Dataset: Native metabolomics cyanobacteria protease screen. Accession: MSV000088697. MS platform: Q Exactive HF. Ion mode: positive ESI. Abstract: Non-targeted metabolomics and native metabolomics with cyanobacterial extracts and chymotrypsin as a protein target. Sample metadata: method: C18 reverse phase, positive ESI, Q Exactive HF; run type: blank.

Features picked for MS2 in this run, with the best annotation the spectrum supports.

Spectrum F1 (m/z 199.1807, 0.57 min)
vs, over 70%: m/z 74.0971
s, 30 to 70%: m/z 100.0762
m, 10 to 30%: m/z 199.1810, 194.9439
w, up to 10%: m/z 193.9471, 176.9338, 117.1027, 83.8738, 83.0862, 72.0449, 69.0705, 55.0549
Likely formula C11H22N2O ([M+H]+, ion C11H23N2O+). Likely class: Organic carbonic acids and derivatives. Estimated probability 0.94.
Structure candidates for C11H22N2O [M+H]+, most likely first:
- 3-cyclohexyl-1,1-diethylurea, CCN(CC)C(=O)NC1CCCCC1 (0.20)
- none of these (0.80)
Peaks:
- 55.0549 C4H7+ (loss of C7H16N2O)
- 69.0705 C5H9+ (loss of C6H14N2O)
- 72.0449 C3H6NO+ (loss of C8H17N)
- 74.0971 C4H12N+ (loss of C7H11NO)
- 83.0862 C6H11+ (loss of C5H12N2O)
- 100.0762 C5H10NO+ (loss of C6H13N)
- 199.1810 C11H23N2O+ (precursor)

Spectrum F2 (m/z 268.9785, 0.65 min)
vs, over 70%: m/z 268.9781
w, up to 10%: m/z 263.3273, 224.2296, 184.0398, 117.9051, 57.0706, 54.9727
No confident match or formula.

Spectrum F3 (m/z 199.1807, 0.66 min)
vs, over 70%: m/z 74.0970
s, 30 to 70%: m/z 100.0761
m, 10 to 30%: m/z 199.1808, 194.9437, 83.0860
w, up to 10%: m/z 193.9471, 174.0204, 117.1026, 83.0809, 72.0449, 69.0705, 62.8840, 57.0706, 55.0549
Likely formula C11H22N2O ([M+H]+, ion C11H23N2O+). Estimated probability 0.94.
Structure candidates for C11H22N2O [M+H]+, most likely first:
- 3-cyclohexyl-1,1-diethylurea, CCN(CC)C(=O)NC1CCCCC1 (0.20)
- none of these (0.80)
Peaks:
- 55.0549 C4H7+ (loss of C7H16N2O)
- 69.0705 C5H9+ (loss of C6H14N2O)
- 72.0449 C3H6NO+ (loss of C8H17N)
- 74.0970 C4H12N+ (loss of C7H11NO)
- 83.0860 C6H11+ (loss of C5H12N2O)
- 100.0761 C5H10NO+ (loss of C6H13N)
- 117.1026 C5H13N2O+ (loss of C6H10)
- 199.1808 C11H23N2O+ (precursor)

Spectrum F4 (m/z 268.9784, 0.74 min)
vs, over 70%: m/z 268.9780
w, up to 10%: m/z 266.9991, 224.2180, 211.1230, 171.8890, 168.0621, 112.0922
Unassigned.

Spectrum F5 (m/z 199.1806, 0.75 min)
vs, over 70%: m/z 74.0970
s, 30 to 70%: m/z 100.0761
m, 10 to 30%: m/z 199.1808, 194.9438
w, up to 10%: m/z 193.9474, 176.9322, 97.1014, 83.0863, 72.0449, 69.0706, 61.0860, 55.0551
Likely formula C11H22N2O ([M+H]+, ion C11H23N2O+). Estimated probability 0.95.
Structure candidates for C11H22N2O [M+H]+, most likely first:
- 3-cyclohexyl-1,1-diethylurea, CCN(CC)C(=O)NC1CCCCC1 (0.20)
- none of these (0.80)
Peaks:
- 55.0551 C4H7+ (loss of C7H16N2O)
- 69.0706 C5H9+ (loss of C6H14N2O)
- 72.0449 C3H6NO+ (loss of C8H17N)
- 74.0970 C4H12N+ (loss of C7H11NO)
- 83.0863 C6H11+ (loss of C5H12N2O)
- 100.0761 C5H10NO+ (loss of C6H13N)
- 199.1808 C11H23N2O+ (precursor)

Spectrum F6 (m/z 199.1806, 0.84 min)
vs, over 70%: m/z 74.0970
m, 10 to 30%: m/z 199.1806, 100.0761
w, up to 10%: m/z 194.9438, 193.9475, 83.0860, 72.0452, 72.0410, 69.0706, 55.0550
Likely formula C11H22N2O ([M+H]+, ion C11H23N2O+). Estimated probability 0.95.
Structure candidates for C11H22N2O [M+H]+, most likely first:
- 3-cyclohexyl-1,1-diethylurea, CCN(CC)C(=O)NC1CCCCC1 (0.20)
- none of these (0.80)
Peaks:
- 55.0550 C4H7+ (loss of C7H16N2O)
- 72.0452 C3H6NO+ (loss of C8H17N)
- 74.0970 C4H12N+ (loss of C7H11NO)
- 83.0860 C6H11+ (loss of C5H12N2O)
- 100.0761 C5H10NO+ (loss of C6H13N)
- 199.1806 C11H23N2O+ (precursor)

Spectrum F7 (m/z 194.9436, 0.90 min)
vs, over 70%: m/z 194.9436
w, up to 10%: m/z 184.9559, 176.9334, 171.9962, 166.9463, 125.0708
Unknown.

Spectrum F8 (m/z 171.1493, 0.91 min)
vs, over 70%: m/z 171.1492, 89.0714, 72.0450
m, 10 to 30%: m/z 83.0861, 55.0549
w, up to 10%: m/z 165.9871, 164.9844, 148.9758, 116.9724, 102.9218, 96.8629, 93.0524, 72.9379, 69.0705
Likely formula C9H18N2O ([M+H]+, ion C9H19N2O+). Estimated probability 0.90.
Structure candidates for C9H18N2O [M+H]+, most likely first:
- 3-Cyclohexyl-1,1-dimethylurea, CN(C)C(=O)NC1CCCCC1 (0.28)
- none of these (0.72)
Peaks:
- 55.0549 C4H7+ (loss of C5H12N2O)
- 72.0450 C3H6NO+ (loss of C6H13N)
- 83.0861 C6H11+ (loss of C3H8N2O)
- 89.0714 C3H9N2O+ (loss of C6H10)
- 171.1492 C9H19N2O+ (precursor)

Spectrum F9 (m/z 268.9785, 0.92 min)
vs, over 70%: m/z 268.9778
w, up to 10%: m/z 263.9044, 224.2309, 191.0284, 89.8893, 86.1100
No annotation.

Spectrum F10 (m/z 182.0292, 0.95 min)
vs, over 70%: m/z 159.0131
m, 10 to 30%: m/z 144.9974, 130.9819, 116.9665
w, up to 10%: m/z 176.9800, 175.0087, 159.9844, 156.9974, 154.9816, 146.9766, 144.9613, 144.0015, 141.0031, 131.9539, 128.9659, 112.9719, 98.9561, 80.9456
Unknown.

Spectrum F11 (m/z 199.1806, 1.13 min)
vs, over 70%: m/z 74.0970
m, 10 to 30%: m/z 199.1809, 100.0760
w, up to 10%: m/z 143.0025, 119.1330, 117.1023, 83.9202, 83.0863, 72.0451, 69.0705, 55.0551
Likely formula C11H22N2O ([M+H]+, ion C11H23N2O+). Estimated probability 0.96.
Structure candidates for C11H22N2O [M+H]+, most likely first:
- 3-cyclohexyl-1,1-diethylurea, CCN(CC)C(=O)NC1CCCCC1 (0.20)
- none of these (0.80)
Peaks:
- 72.0451 C3H6NO+ (loss of C8H17N)
- 74.0970 C4H12N+ (loss of C7H11NO)
- 83.0863 C6H11+ (loss of C5H12N2O)
- 100.0760 C5H10NO+ (loss of C6H13N)
- 199.1809 C11H23N2O+ (precursor)

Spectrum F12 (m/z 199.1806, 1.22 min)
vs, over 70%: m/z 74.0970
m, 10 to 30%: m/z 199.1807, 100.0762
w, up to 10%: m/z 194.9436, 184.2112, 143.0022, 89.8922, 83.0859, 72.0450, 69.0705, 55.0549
Likely formula C11H22N2O ([M+H]+, ion C11H23N2O+). Estimated probability 0.96.
Structure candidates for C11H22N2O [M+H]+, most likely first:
- 3-cyclohexyl-1,1-diethylurea, CCN(CC)C(=O)NC1CCCCC1 (0.20)
- none of these (0.80)
Peaks:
- 55.0549 C4H7+ (loss of C7H16N2O)
- 69.0705 C5H9+ (loss of C6H14N2O)
- 72.0450 C3H6NO+ (loss of C8H17N)
- 74.0970 C4H12N+ (loss of C7H11NO)
- 83.0859 C6H11+ (loss of C5H12N2O)
- 100.0762 C5H10NO+ (loss of C6H13N)
- 199.1807 C11H23N2O+ (precursor)
